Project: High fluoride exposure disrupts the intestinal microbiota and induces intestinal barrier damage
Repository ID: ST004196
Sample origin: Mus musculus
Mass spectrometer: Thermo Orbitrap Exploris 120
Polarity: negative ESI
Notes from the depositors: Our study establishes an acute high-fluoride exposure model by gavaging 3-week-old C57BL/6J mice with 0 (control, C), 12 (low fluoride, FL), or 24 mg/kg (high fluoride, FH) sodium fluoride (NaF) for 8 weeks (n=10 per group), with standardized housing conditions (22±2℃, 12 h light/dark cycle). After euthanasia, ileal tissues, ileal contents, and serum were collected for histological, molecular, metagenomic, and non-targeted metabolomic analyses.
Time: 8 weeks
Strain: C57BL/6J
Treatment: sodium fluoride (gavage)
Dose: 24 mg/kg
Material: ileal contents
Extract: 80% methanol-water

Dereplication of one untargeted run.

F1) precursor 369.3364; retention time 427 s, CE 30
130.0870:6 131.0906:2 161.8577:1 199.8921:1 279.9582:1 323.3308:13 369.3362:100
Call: Ion formula C23H45O3-; adduct and structure open. Class: Fatty Acyls. (p = 0.99).
Peak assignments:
  m/z 323.3308 C22H43O- (CH2O2 lost)
  m/z 369.3362 precursor

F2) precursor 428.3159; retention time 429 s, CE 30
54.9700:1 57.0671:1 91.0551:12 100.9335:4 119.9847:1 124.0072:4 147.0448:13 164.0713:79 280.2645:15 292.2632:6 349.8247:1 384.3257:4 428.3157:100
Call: Ion formula C27H42NO3-; adduct and structure open. Class: Carboxylic acids and derivatives. (p = 1.00).
Peak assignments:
  m/z 91.0551 C7H7-
  m/z 147.0448 C9H7O2-
  m/z 164.0713 C9H10NO2-
  m/z 280.2645 C18H34NO-
  m/z 292.2632 C19H34NO-
  m/z 384.3257 C26H42NO- (CO2 lost)
  m/z 428.3157 precursor

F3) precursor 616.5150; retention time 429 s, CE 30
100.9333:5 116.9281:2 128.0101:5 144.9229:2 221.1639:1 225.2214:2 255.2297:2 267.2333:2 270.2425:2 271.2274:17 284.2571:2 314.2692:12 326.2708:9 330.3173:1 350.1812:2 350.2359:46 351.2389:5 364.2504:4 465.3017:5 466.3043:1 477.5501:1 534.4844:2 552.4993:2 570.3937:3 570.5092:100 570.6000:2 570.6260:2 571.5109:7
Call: Ion formula C35H70NO7-; adduct and structure open. Class: Sphingolipids. (p = 0.99).
Peak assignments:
  m/z 271.2274 C16H31O3-
  m/z 314.2692 C18H36NO3-
  m/z 570.5092 C34H68NO5- (CH2O2 lost)

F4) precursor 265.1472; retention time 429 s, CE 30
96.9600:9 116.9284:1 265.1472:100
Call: Dodecyl sulfate, CCCCCCCCCCCCOS(=O)(=O)O or a close isomer (C12H26O4S, [M-H]-). Class: Organic sulfuric acids and derivatives. (p = 0.91).
Peak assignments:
  m/z 96.9600 HO4S-
  m/z 265.1472 precursor
Structure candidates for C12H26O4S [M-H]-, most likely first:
  Dodecyl sulfate, CCCCCCCCCCCCOS(=O)(=O)O 91%
  none of these 9%

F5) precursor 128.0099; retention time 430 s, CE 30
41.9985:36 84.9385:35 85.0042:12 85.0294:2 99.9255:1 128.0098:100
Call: Ion formula C3H2N3O3-; adduct and structure open. (p = 1.00).
Peak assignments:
  m/z 41.9985 CNO- (C2H2N2O2 lost)
  m/z 85.0042 C2HN2O2- (HNCO lost)
  m/z 128.0098 precursor
